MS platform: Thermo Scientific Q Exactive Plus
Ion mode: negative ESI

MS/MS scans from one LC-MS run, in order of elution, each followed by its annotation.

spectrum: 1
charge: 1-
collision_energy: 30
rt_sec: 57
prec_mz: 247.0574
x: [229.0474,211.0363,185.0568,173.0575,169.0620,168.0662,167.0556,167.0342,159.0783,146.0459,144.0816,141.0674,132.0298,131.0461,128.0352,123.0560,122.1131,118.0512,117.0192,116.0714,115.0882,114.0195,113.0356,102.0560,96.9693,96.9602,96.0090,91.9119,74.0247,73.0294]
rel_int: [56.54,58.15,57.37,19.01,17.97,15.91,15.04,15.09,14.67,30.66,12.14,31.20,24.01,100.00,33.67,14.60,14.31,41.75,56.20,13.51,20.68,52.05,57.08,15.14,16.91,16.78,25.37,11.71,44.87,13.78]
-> The ion is C8H11N2O7-.
Peaks:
  73.0294: C3H5O2-
  74.0247: C2H4NO2-
  96.0090: C4H2NO2-
  102.0560: C4H8NO2-
  113.0356: C4H5N2O2-
  114.0195: C4H4NO3-
  115.0882: C5H11N2O-
  116.0714: C5H10NO2-
  117.0192: C4H5O4-
  118.0512: C4H8NO3-
  123.0560: C6H7N2O-
  128.0352: C5H6NO3-
  131.0461: C4H7N2O3-
  132.0298: C4H6NO4-
  141.0674: C6H9N2O2-
  146.0459: C5H8NO4-
  159.0783: C6H11N2O3- loss of C2O4
  169.0620: C7H9N2O3- loss of CH2O4
  173.0575: C6H9N2O4- loss of C2H2O3
  185.0568: C7H9N2O4- loss of CH2O3
  211.0363: C8H7N2O5- loss of 2 H2O
  229.0474: C8H9N2O6- loss of H2O

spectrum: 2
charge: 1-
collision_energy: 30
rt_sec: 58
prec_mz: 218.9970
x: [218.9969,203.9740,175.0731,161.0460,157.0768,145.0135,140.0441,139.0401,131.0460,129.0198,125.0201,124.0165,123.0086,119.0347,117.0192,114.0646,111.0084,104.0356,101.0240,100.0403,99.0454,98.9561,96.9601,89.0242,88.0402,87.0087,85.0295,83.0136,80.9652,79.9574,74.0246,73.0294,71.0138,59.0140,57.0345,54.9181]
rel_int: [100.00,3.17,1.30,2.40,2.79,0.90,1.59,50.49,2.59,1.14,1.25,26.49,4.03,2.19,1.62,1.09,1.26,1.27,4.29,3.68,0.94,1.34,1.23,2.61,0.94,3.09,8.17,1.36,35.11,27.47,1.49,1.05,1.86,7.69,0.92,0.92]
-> Likely formula C7H8O6S ([M-H]-, ion C7H7O6S-). Likely class: Organic sulfuric acids and derivatives.
Peaks:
  59.0140: C2H3O2-
  80.9652: HO3S-
  85.0295: C4H5O2-
  87.0087: C3H3O3-
  89.0242: C3H5O3-
  101.0240: C4H5O3-
  119.0347: C4H7O4- loss of C3O2S
  124.0165: C6H4O3-•
  139.0401: C7H7O3- loss of SO3
  218.9969: precursor
Ranked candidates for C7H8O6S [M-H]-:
  13% COc1cc(OS(=O)(=O)O)ccc1O (in silico)
  9% (4-hydroxy-2-methoxyphenyl) hydrogen sulfate, COc1cc(O)ccc1OS(=O)(=O)O
  6% 2-methylpyrogallol sulfate, COc1c(O)cccc1OS(=O)(=O)O
  72% other

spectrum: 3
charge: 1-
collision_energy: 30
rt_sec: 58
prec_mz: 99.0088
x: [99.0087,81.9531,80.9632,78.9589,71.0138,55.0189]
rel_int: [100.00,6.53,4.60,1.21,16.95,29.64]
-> Likely formula C4H4O3 ([M-H]-, ion C4H3O3-).
Peaks:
  55.0189: C3H3O- loss of CO2
  71.0138: C3H3O2- loss of CO
  99.0087: precursor
Ranked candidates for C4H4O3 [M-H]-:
  30% Succinic anhydride, O=C1CCC(=O)O1
  13% Vinylglyoxylate, C=CC(=O)C(=O)O
  4% 4-oxobut-3-enoic acid, O=C=CCC(=O)O
  53% other
